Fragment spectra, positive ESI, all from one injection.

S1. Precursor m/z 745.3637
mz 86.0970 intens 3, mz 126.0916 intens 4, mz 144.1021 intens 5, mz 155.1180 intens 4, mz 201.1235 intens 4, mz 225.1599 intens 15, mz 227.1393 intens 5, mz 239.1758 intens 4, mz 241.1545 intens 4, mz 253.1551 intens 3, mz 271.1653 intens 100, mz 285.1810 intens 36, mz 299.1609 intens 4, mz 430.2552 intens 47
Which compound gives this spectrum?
Not annotated. Retention 5.0 min.

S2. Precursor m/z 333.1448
mz 128.0622 intens 5, mz 130.0500 intens 9 C5H8NO3+, mz 131.0856 intens 24 C10H11+, mz 141.0698 intens 3, mz 143.0855 intens 3, mz 159.0804 intens 22 C11H11O+ (C6H10N2O4 lost), mz 187.0753 intens 100 C12H11O2+ (C5H10N2O3 lost), mz 216.1019 intens 3, mz 270.1123 intens 4, mz 316.1179 intens 5 C17H18NO5+ (NH3 lost)
What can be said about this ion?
The ion is C17H21N2O5+. Class: Carboxylic acids and derivatives. Retention 5.0 min.

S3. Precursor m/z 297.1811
mz 86.0606 intens 9 C4H8NO+, mz 86.0970 intens 19 C5H12N+, mz 96.0449 intens 10 C5H6NO+, mz 98.0605 intens 4, mz 110.0968 intens 3, mz 114.0553 intens 3, mz 118.0865 intens 4, mz 124.0395 intens 3, mz 138.0914 intens 33 C8H12NO+ (C7H13NO3 lost), mz 140.1070 intens 14 C8H14NO+ (C7H11NO3 lost), mz 142.0500 intens 4 C6H8NO3+ (C9H17NO lost), mz 152.1070 intens 100 C9H14NO+ (C6H11NO3 lost), mz 154.1227 intens 7 C9H16NO+ (C6H9NO3 lost), mz 156.1020 intens 14 C8H14NO2+ (C7H11NO2 lost), mz 166.0861 intens 5 C9H12NO2+ (C6H13NO2 lost), mz 170.1176 intens 5 C9H16NO2+ (C6H9NO2 lost), mz 180.1019 intens 14 C10H14NO2+ (C5H11NO2 lost), mz 184.0969 intens 14 C9H14NO3+ (C6H11NO lost), mz 198.1126 intens 10 C10H16NO3+ (C5H9NO lost), mz 241.1183 intens 5 C11H17N2O4+ (C4H8 lost), mz 251.1753 intens 4 C14H23N2O2+ (CH2O2 lost), mz 297.1812 intens 36 C15H25N2O4+ (precursor)
What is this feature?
The ion is C15H25N2O4+. Retention 5.0 min.

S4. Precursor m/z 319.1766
mz 133.0762 intens 2 C8H9N2+ (C8H14N2O3 lost), mz 162.1026 intens 2 C9H12N3+ (C7H11NO3 lost), mz 172.1334 intens 2 C9H18NO2+ (C7H5N3O lost), mz 178.0976 intens 27 C9H12N3O+ (C7H11NO2 lost), mz 205.1085 intens 5 C10H13N4O+ (C6H10O2 lost), mz 206.0926 intens 25 C10H12N3O2+ (C6H11NO lost), mz 255.1610 intens 3 C15H19N4+ (CH2O2 + H2O lost), mz 273.1711 intens 38 C15H21N4O+ (CH2O2 lost), mz 275.1866 intens 23 C15H23N4O+ (CO2 lost), mz 277.1299 intens 1, mz 319.1765 intens 100 C16H23N4O3+ (precursor)
What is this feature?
C16H23N4O3+; most likely C16H22N4O3 as [M+H]+. No structure assigned. Retention 5.0 min.

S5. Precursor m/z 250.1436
mz 85.0653 intens 6 C5H9O+ (C9H11NO2 lost), mz 120.0809 intens 100 C8H10N+ (C6H10O3 lost), mz 166.0862 intens 80 C9H12NO2+ (C5H8O lost), mz 182.0495 intens 17
Identity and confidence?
The ion is C14H20NO3+. Class: Carboxylic acids and derivatives. Retention 5.0 min.

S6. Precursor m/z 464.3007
mz 76.0399 intens 8 C2H6NO2+, mz 157.1013 intens 6 C12H13+, mz 158.0813 intens 6 C7H12NO3+, mz 183.1169 intens 6 C14H15+, mz 197.1326 intens 7 C15H17+, mz 199.1482 intens 11 C15H19+, mz 209.1326 intens 20 C16H17+, mz 223.1482 intens 5 C17H19+, mz 225.1628 intens 8 C17H21+, mz 227.1430 intens 25 C16H19O+, mz 235.1481 intens 19 C18H19+, mz 243.1380 intens 9, mz 253.1587 intens 18 C18H21O+, mz 271.1658 intens 12, mz 307.2419 intens 12 C23H31+ (C3H11NO6 lost), mz 317.2264 intens 43 C24H29+ (C2H13NO6 lost), mz 335.2369 intens 100 C24H31O+ (C2H11NO5 lost), mz 353.2475 intens 34 C24H33O2+ (C2H9NO4 lost), mz 371.2581 intens 7, mz 410.2691 intens 29 C26H36NO3+ (3 H2O lost), mz 428.2797 intens 35 C26H38NO4+ (2 H2O lost), mz 446.2902 intens 26 C26H40NO5+ (H2O lost)
What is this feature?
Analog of glycocholic acid (CC(CCC(=O)NCC(=O)O)C1CCC2C3C(O)CC4CC(O)CCC4(C)C3CC(O)C12C); mass difference -2.0157, -H2. 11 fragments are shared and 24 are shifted. That gives C26H41NO6 ([M+H]+). Suggests two fewer hydrogens (one more ring or double bond). The link is tentative. Retention 5.0 min.

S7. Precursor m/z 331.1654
mz 110.0968 intens 6 C7H12N+, mz 120.0810 intens 10 C8H10N+, mz 138.0914 intens 54 C8H12NO+ (C10H11NO3 lost), mz 140.1070 intens 18 C8H14NO+ (C10H9NO3 lost), mz 156.1019 intens 4, mz 166.0863 intens 9 C9H12NO2+ (C9H11NO2 lost), mz 186.0914 intens 100 C12H12NO+ (C6H11NO3 lost), mz 232.0968 intens 13 C13H14NO3+ (C5H9NO lost), mz 285.1596 intens 8 C17H21N2O2+ (CH2O2 lost), mz 331.1653 intens 19 C18H23N2O4+ (precursor)
Best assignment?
The ion is C18H23N2O4+. Class: Carboxylic acids and derivatives. Retention 5.0 min.

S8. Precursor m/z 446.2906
mz 76.0400 intens 9 C2H6NO2+, mz 157.1012 intens 6 C12H13+, mz 158.0811 intens 5 C7H12NO3+, mz 183.1169 intens 7 C14H15+, mz 197.1325 intens 5 C15H17+, mz 199.1481 intens 10 C15H19+, mz 209.1325 intens 21 C16H17+, mz 223.1483 intens 6 C17H19+, mz 225.1634 intens 6 C17H21+, mz 227.1431 intens 27 C16H19O+, mz 235.1481 intens 20 C18H19+, mz 253.1586 intens 19 C18H21O+ (C8H19NO4 lost), mz 261.1640 intens 5, mz 275.1791 intens 5, mz 317.2264 intens 45 C24H29+ (C2H11NO5 lost), mz 328.1905 intens 5, mz 335.2369 intens 100 C24H31O+ (C2H9NO4 lost), mz 353.2475 intens 25 C24H33O2+ (C2H7NO3 lost), mz 371.2583 intens 6, mz 410.2691 intens 27 C26H36NO3+ (2 H2O lost), mz 428.2799 intens 33 C26H38NO4+ (H2O lost), mz 446.2904 intens 29 C26H40NO5+ (precursor)
Best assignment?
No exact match. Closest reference: glycocholic acid, CC(CCC(=O)NCC(=O)O)C1CCC2C3C(O)CC4CC(O)CCC4(C)C3CC(O)C12C ([M+H-H2O]+ 448.3057), shifted by -2.0157 (-H2). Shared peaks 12, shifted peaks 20. That gives C26H40NO5+. Treat the relationship as a lead only. Co-elutes with S6, which gives this ion as a fragment: possibly formed in the source. Retention 5.0 min.

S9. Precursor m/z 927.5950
mz 76.0400 intens 4 C2H6NO2+, mz 158.0811 intens 5 C7H12NO3+, mz 197.1325 intens 4, mz 199.1481 intens 6 C15H19+, mz 209.1325 intens 10 C16H17+, mz 225.1634 intens 4, mz 227.1430 intens 17 C16H19O+, mz 235.1480 intens 10 C18H19+, mz 243.1380 intens 9 C16H19O2+, mz 253.1586 intens 15 C18H21O+, mz 271.1675 intens 4, mz 307.2419 intens 14 C23H31+, mz 317.2263 intens 34 C24H29+, mz 328.1905 intens 5 C20H26NO3+, mz 335.2368 intens 92 C24H31O+, mz 353.2474 intens 35 C24H33O2+, mz 371.2581 intens 9 C24H35O3+, mz 410.2690 intens 36 C26H36NO3+, mz 428.2796 intens 53 C26H38NO4+, mz 446.2901 intens 100 C26H40NO5+, mz 464.3006 intens 56 C26H42NO6+
What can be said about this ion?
The ion is C52H83N2O12+. Class: Steroids and steroid derivatives. Retention 5.0 min.

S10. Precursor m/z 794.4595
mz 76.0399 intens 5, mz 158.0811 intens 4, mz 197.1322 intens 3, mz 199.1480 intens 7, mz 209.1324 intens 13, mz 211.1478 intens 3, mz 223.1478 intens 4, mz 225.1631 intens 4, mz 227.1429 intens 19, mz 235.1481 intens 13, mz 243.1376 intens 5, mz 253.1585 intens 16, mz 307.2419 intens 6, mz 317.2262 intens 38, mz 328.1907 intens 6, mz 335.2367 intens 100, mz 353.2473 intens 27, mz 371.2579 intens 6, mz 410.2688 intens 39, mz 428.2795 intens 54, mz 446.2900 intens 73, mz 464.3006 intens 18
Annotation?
Not annotated. Retention 5.0 min.

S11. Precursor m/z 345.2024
mz 85.0653 intens 5 C5H9O+, mz 86.0970 intens 23 C5H12N+, mz 152.1070 intens 70 C9H14NO+ (C7H15NO5 lost), mz 163.0727 intens 8, mz 168.1018 intens 5 C9H14NO2+ (C7H15NO4 lost), mz 169.0859 intens 5 C9H13O3+ (C7H16N2O3 lost), mz 170.1176 intens 29 C9H16NO2+ (C7H13NO4 lost), mz 171.1015 intens 46 C9H15O3+ (C7H14N2O3 lost), mz 177.0883 intens 18, mz 180.1019 intens 14 C10H14NO2+ (C6H15NO4 lost), mz 181.1336 intens 6 C10H17N2O+ (C6H12O5 lost), mz 186.0915 intens 5 C12H12NO+ (C4H17NO5 lost), mz 198.1125 intens 16 C10H16NO3+ (C6H13NO3 lost), mz 200.1070 intens 7 C13H14NO+ (C3H15NO5 lost), mz 207.0988 intens 9 C7H15N2O5+ (C9H14O lost), mz 214.1073 intens 12 C10H16NO4+ (C6H13NO2 lost), mz 281.1860 intens 24 C15H25N2O3+ (CH2O2 + H2O lost), mz 282.1699 intens 100 C15H24NO4+ (CH5NO2 lost), mz 299.1982 intens 12 C15H27N2O4+ (CH2O2 lost), mz 310.1646 intens 6 C16H24NO5+ (H2O + NH3 lost), mz 327.1917 intens 19 C16H27N2O5+ (H2O lost), mz 328.1748 intens 8 C16H26NO6+ (NH3 lost)
What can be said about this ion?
The ion is C16H29N2O6+. Another ion of the same compound would help confirm this. Retention 5.0 min.

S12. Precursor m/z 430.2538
mz 86.0970 intens 8 C5H12N+, mz 98.0969 intens 5 C6H12N+, mz 118.0865 intens 5 C5H12NO2+, mz 126.0915 intens 9 C7H12NO+, mz 138.0914 intens 4 C8H12NO+, mz 140.1070 intens 8 C8H14NO+, mz 144.1020 intens 11 C7H14NO2+, mz 155.1179 intens 12 C8H15N2O+, mz 158.0813 intens 5 C7H12NO3+, mz 181.1336 intens 4 C10H17N2O+, mz 195.1492 intens 5 C11H19N2O+, mz 201.1235 intens 6 C9H17N2O3+, mz 225.1598 intens 20 C12H21N2O2+, mz 227.1391 intens 7 C11H19N2O3+, mz 239.1754 intens 13 C13H23N2O2+ (C7H13NO5 lost), mz 241.1547 intens 10 C12H21N2O3+ (C8H15NO4 lost), mz 253.1549 intens 5 C13H21N2O3+ (C7H15NO4 lost), mz 271.1653 intens 100 C13H23N2O4+ (C7H13NO3 lost), mz 285.1809 intens 71 C14H25N2O4+ (C6H11NO3 lost), mz 299.1967 intens 8 C15H27N2O4+ (C5H9NO3 lost), mz 412.1869 intens 6, mz 430.2546 intens 13 C20H36N3O7+ (precursor)
What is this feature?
C20H36N3O7+; most likely C20H35N3O7 as [M+H]+. No structure assigned. Class: Carboxylic acids and derivatives. Retention 5.0 min.

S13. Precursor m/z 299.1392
mz 154.0650 intens 15 C11H8N+ (C6H11NO3 lost), mz 172.0757 intens 100 C11H10NO+ (C6H9NO2 lost), mz 181.0759 intens 4, mz 200.0706 intens 68 C12H10NO2+ (C5H9NO lost), mz 235.1229 intens 6 C16H15N2+ (CH2O2 + H2O lost), mz 253.1334 intens 91 C16H17N2O+ (CH2O2 lost), mz 299.1389 intens 49 C17H19N2O3+ (precursor)
What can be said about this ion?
C17H19N2O3+; most likely C17H18N2O3 as [M+H]+. No structure assigned. Class: Carboxylic acids and derivatives. Retention 5.1 min.
Possible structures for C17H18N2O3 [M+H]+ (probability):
- CC(C)C(NC(=O)c1cccc(-c2ccccc2)n1)C(=O)O (in silico): 0.13
- none of these: 0.87

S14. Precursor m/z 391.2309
mz 177.0883 intens 100 C7H9N6+, mz 207.0989 intens 64, mz 253.1406 intens 4 C9H21N2O6+ (C6H10N4 lost), mz 283.1513 intens 27 C13H21N3O4+•
Identity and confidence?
Neutral formula C15H30N6O6 ([M+H]+); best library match Hexa(methoxymethyl)melamine, SMILES COCN(COC)c1nc(N(COC)COC)nc(N(COC)COC)n1. A positional isomer or stereoisomer could give the same spectrum. Retention 5.1 min.

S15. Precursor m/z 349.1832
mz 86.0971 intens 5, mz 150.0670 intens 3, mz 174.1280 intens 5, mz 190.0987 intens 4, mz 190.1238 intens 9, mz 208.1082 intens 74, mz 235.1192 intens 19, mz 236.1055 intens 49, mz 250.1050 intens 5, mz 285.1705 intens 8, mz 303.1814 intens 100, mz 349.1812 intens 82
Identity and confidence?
Unknown. Retention 5.2 min.

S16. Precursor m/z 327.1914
mz 86.0970 intens 5 C5H12N+, mz 100.0398 intens 12 C4H6NO2+, mz 114.0553 intens 9 C5H8NO2+, mz 116.0709 intens 5 C5H10NO2+, mz 168.1020 intens 53 C9H14NO2+ (C7H13NO3 lost), mz 168.1384 intens 25 C10H18NO+ (C6H9NO4 lost), mz 182.1177 intens 14 C10H16NO2+ (C6H11NO3 lost), mz 196.0971 intens 10 C10H14NO3+ (C6H13NO2 lost), mz 196.1333 intens 100 C11H18NO2+ (C5H9NO3 lost), mz 210.1127 intens 3, mz 281.1862 intens 9 C15H25N2O3+ (CH2O2 lost)
Identity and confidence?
C16H27N2O5+; most likely C16H26N2O5 as [M+H]+. No structure assigned. Retention 5.2 min.

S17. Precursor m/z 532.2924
mz 86.0971 intens 23 C5H12N+, mz 126.0222 intens 47 C2H8NO3S+, mz 197.1326 intens 6 C15H17+, mz 199.1480 intens 8 C15H19+, mz 208.0641 intens 17 C7H14NO4S+, mz 209.1326 intens 12 C16H17+, mz 211.1483 intens 10 C16H19+, mz 213.1643 intens 8 C16H21+, mz 223.1485 intens 6 C17H19+, mz 225.1636 intens 7 C17H21+, mz 227.1434 intens 15 C16H19O+, mz 231.1705 intens 13, mz 235.1481 intens 12 C18H19+, mz 253.1587 intens 19 C18H21O+, mz 261.1638 intens 7 C20H21+, mz 317.2267 intens 27 C24H29+, mz 335.2371 intens 100 C24H31O+ (C2H15NO7S lost), mz 353.2472 intens 18 C24H33O2+ (C2H13NO6S lost), mz 460.2518 intens 65 C26H38NO4S+ (H8O4 lost), mz 478.2622 intens 42 C26H40NO5S+ (3 H2O lost), mz 496.2714 intens 11 C26H42NO6S+ (2 H2O lost), mz 532.2898 intens 7 C26H46NO8S+ (precursor)
What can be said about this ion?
C26H46NO8S+; most likely C26H45NO8S as [M+H]+. No structure assigned. Class: Steroids and steroid derivatives. Retention 5.2 min.
Possible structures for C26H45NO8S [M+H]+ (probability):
- CC(CCC(=O)NCCS(=O)(=O)O)C1CCC2(O)C3C(O)CC4CC(O)CC(O)C4(C)C3CCC12C: 0.04
- CC(CCC(=O)NCCS(=O)(=O)O)C1CCC2C3C(O)C(O)C4CC(O)CCC4(C)C3CC(O)C12C (in silico): 0.03
- CC(CCC(=O)NCCS(=O)(=O)O)C1CCC2C3C(O)CC4CC(O)CC(O)C4(C)C3CC(O)C12C (in silico): 0.03
- none of these: 0.90

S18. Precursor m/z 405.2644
mz 95.0860 intens 5 C7H11+, mz 107.0859 intens 5 C8H11+, mz 145.1013 intens 5 C11H13+, mz 147.1170 intens 6 C11H15+, mz 159.1170 intens 10 C12H15+, mz 183.1170 intens 5 C14H15+, mz 185.1326 intens 6 C14H17+, mz 195.1168 intens 12 C15H15+, mz 197.1326 intens 10 C15H17+, mz 199.1483 intens 6 C15H19+, mz 209.1326 intens 8 C16H17+ (C8H20O5 lost), mz 211.1479 intens 8 C16H19+ (C8H18O5 lost), mz 223.1482 intens 8, mz 243.1380 intens 12 C16H19O2+ (C8H18O3 lost), mz 269.1539 intens 7, mz 305.2264 intens 43 C23H29+ (CH8O5 lost), mz 309.1849 intens 6 C21H25O2+ (C3H12O3 lost), mz 323.2370 intens 45 C23H31O+ (CH6O4 lost), mz 333.2213 intens 19 C24H29O+ (H8O4 lost), mz 351.2320 intens 100 C24H31O2+ (3 H2O lost), mz 369.2426 intens 71 C24H33O3+ (2 H2O lost), mz 387.2531 intens 26 C24H35O4+ (H2O lost)
What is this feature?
Neutral formula C24H36O5 ([M+H]+); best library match 3a-7,12-diketo-cholanic-acid, SMILES CC(CCC(=O)O)C1CCC2C3C(=O)CC4CC(O)CCC4(C)C3CC(=O)C12C. Belongs to Lipids and lipid-like molecules > Steroids and steroid derivatives. Retention 5.3 min.

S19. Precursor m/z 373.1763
mz 111.0444 intens 58 C6H7O2+, mz 180.1020 intens 100 C10H14NO2+ (C10H11NO3 lost), mz 327.1702 intens 8 C19H23N2O3+ (CH2O2 lost), mz 373.1757 intens 24 C20H25N2O5+ (precursor)
Annotation?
C20H25N2O5+; most likely C20H24N2O5 as [M+H]+. No structure assigned. Retention 5.3 min.
Possible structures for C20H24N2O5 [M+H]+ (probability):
- O=C(O)C(Cc1ccccc1)NC(=O)C1CCCN1Cc1ccc(CO)o1 (in silico): 0.22
- none of these: 0.78

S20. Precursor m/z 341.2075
mz 86.0970 intens 10 C5H12N+, mz 96.0813 intens 4, mz 99.0446 intens 5 C5H7O2+, mz 128.0708 intens 20 C6H10NO2+, mz 136.1122 intens 14 C9H14N+, mz 140.0707 intens 4 C7H10NO2+, mz 150.1278 intens 4, mz 164.1072 intens 5 C10H14NO+ (C7H15NO4 lost), mz 182.1178 intens 100 C10H16NO2+ (C7H13NO3 lost), mz 192.1020 intens 3, mz 196.1334 intens 40 C11H18NO2+ (C6H11NO3 lost), mz 210.1124 intens 4, mz 295.2017 intens 27 C16H27N2O3+ (CH2O2 lost), mz 341.2080 intens 12 C17H29N2O5+ (precursor)
Annotation?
C17H29N2O5+; most likely C17H28N2O5 as [M+H]+. No structure assigned. Class: Carboxylic acids and derivatives. Retention 5.3 min.

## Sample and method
Source: Alteromonas
Instrument: Q Exactive
Preparation in this study: Culture extracts, PPL solid-phase extraction, with or without acidification to pH 2; Q Exactive DDA-MS/MS, native ESI with or without post-column iron addition.
Genotype: wild type
Extract: PPL SPE, not acidified
Medium: iron-supplemented medium
Study: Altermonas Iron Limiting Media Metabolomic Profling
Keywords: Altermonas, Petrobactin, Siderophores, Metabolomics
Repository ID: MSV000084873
